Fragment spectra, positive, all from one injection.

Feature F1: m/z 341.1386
strong (>30%): 137.0593 [C8H9O2+] 251.1063 [C17H15O2+ (loss of C3H6O3)] 175.0749 [C11H11O2+]
medium (5-30%): 187.0750 [C12H11O2+] 219.0802 [C16H11O+] 231.0805 [C17H11O+] 161.0590 [C10H9O2+] 247.0746 [C17H11O2+ (loss of C3H10O3)] 291.1018 [C19H15O3+ (loss of CH6O2)] 276.0777 [C18H12O3+•] 264.0782 [C17H12O3+•] 277.0866 191.0851 [C15H11+] 263.1054 [C18H15O2+ (loss of C2H6O3)] 248.0829 199.0748 [C13H11O2+] 279.1010 [C18H15O3+ (loss of C2H6O2)] 203.0858 [C16H11+] 293.0833 296.1022 259.0763 119.0854 [C9H11+]
Annotation: Ion formula C20H21O5+; adduct and structure open. RT = 10.0 min

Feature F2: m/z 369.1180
strong (>30%): 175.0387 [C10H7O3+] 207.0649 [C11H11O4+] 121.0279 [C7H5O2+] 249.0869
medium (5-30%): 147.0437 [C9H7O2+] 232.0602 119.0486 [C8H7O+] 204.0655 81.0332 [C5H5O+] 310.0707 207.0437
weak (<5%): 221.0438 [C11H9O5+] 109.0277 [C6H5O2+] 91.0537 [C7H7+] 179.0694 [C10H11O3+] 85.0283 192.0405 84.9025 96.9687
Annotation: Ion formula C17H21O9+; adduct and structure open. Class: Cinnamic acids and derivatives. RT = 10.0 min

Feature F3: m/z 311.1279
strong (>30%): 137.0594 [C8H9O2+] 233.0960 [C17H13O+ (loss of C2H6O3)] 219.0804 [C16H11O+ (loss of C3H8O3)] 251.1066 [C17H15O2+ (loss of C2H4O2)] 261.0912 [C18H13O2+ (loss of CH6O2)]
medium (5-30%): 121.0644 [C8H9O+] 157.0646 [C11H9O+] 215.0855 [C17H11+ (loss of C2H8O4)] 169.0646 [C12H9O+] 93.0695 [C7H9+] 145.0645 [C10H9O+] 129.0695 [C10H9+] 218.0724 [C16H10O+•] 221.0959 [C16H13O+ (loss of C3H6O3)] 205.1009 [C16H13+] 191.0854 [C15H11+] 149.0594 [C9H9O2+] 107.0486 [C7H7O+] 249.0907 [C17H13O2+ (loss of C2H6O2)] 161.0595 [C10H9O2+] 190.0778 [C15H10+•] 203.0850 [C16H11+]
Annotation: Ion formula C19H19O4+; adduct and structure open. RT = 10.1 min

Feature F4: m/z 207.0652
strong (>30%): 91.0538 [C7H7+] 119.0486 [C8H7O+ (loss of C3H4O3)] 147.0437 [C9H7O2+ (loss of C2H4O2)]
medium (5-30%): 149.0229 [C8H5O3+ (loss of C3H6O)] 192.0414 [C10H8O4+•] 164.0465 [C9H8O3+•] 132.0203 135.0439 [C8H7O2+ (loss of C3H4O2)] 146.0361 [C9H6O2+•] 118.0408 [C8H6O+•] 105.0692 [C8H9+] 174.0306 [C10H6O3+•] 157.0391 179.0696 [C10H11O3+ (loss of CO)] 119.0851 [C9H11+ (loss of C2O4)] 175.0390 [C10H7O3+ (loss of CH4O)] 163.0387 [C9H7O3+ (loss of C2H4O)] 108.0566 147.1168
weak (<5%): 173.1393 133.9738 190.0838
Annotation: Ion formula C11H11O4+; adduct and structure open. Class: Cinnamic acids and derivatives. Possibly formed in the source. RT = 10.1 min

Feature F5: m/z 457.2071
strong (>30%): 191.1427 [C13H19O+] 151.1114 [C10H15O+]
medium (5-30%): 149.1322 [C11H17+] 173.1323 [C13H17+] 133.1007 [C10H13+] 209.1537 [C13H21O2+] 127.0384 [C6H7O3+] 137.0957 [C9H13O+] 121.1005 [C9H13+] 107.0850 [C8H11+] 109.0277 [C6H5O2+] 163.1477 [C12H19+] 95.0852 [C7H11+] 135.0801 [C9H11O+] 125.0957 [C8H13O+] 149.0960 [C10H13O+] 109.1010 [C8H13+] 147.1162 [C11H15+] 159.0277 [C6H7O5+] 123.0800 [C8H11O+] 358.7752 105.0177 [C3H5O4+]
Annotation: C22H33O10+; most likely C22H32O10 as [M+H]+. No structure assigned. RT = 10.1 min.
Structure candidates for C22H32O10 [M+H]+, most likely first: CC1=CC(=O)CC(C)(C)C1C=CC(C)OC1OC(COC(=O)CC(=O)O)C(O)C(O)C1O (in silico): 0.19 | something else: 0.81

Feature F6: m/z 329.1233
strong (>30%): 121.0643 [C8H9O+] 93.0694 [C7H9+] 125.0592 [C7H9O2+] 149.0593 [C9H9O2+]
medium (5-30%): 97.0642 [C6H9O+] 311.0916 81.0695 [C6H9+] 107.0489 [C7H7O+] 91.0540 [C7H7+] 85.0278 [C4H5O2+]
weak (<5%): 98.0006
Annotation: Ion formula C15H21O8+; adduct and structure open. RT = 10.1 min.
Structure candidates for C15H22O9 [M+H-H2O]+, most likely first: aucubin, OCC1=CC(O)C2C=COC(OC3OC(CO)C(O)C(O)C3O)C12: 0.49 | something else: 0.51

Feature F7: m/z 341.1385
strong (>30%): 137.0593 [C8H9O2+] 251.1065 [C17H15O2+ (loss of C3H6O3)] 175.0750 [C11H11O2+]
medium (5-30%): 219.0801 [C16H11O+] 187.0751 [C12H11O2+] 199.0750 [C13H11O2+] 231.0800 [C17H11O+] 161.0594 [C10H9O2+] 263.1067 [C18H15O2+ (loss of C2H6O3)] 191.0854 [C15H11+] 291.1008 [C19H15O3+ (loss of CH6O2)] 247.0754 [C17H11O2+ (loss of C3H10O3)] 277.0853 [C18H13O3+ (loss of C2H8O2)] 259.0750 [C18H11O2+ (loss of C2H10O3)] 248.0826 203.0851 [C16H11+] 279.1016 [C18H15O3+ (loss of C2H6O2)] 236.0831 133.0645 [C9H9O+] 276.0779 159.0800 [C11H11O+] 260.0829
Annotation: Ion formula C20H21O5+; adduct and structure open. RT = 10.1 min

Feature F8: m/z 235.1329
strong (>30%): 235.1326 [C14H19O3+ precursor] 145.1007 [C11H13+ (loss of C3H6O3)] 171.1165 [C13H15+ (loss of CH2O2 + H2O)] 189.1271 [C13H17O+ (loss of CH2O2)] 119.0851 [C9H11+] 147.1164 [C11H15+ (loss of C3H4O3)] 105.0695 [C8H9+] 156.0931 [C12H12+•]
medium (5-30%): 187.1113 [C13H15O+ (loss of CH4O2)] 157.1009 [C12H13+ (loss of C2H6O3)] 159.1164 [C12H15+ (loss of C2H4O3)] 161.1322 [C12H17+ (loss of C2H2O3)] 163.1114 [C11H15O+ (loss of C3H4O2)] 143.0852 [C11H11+ (loss of C3H8O3)] 147.0802 [C10H11O+ (loss of C4H8O2)] 173.1316 [C13H17+ (loss of CH2O3)] 133.1008 [C10H13+] 217.1217 [C14H17O2+ (loss of H2O)] 179.0702 [C10H11O3+ (loss of C4H8)] 131.0854 [C10H11+] 107.0852 [C8H11+] 135.0798 [C9H11O+]
Annotation: C14H19O3+; most likely C14H18O3 as [M+H]+. No structure assigned. RT = 10.1 min

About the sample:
Source: Sorghum bicolor
Instrument: Orbitrap Fusion
Strain: accession PI29
Method: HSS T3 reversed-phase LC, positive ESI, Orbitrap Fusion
Material: root
Project: Sorghum Root Metabolomics
Repository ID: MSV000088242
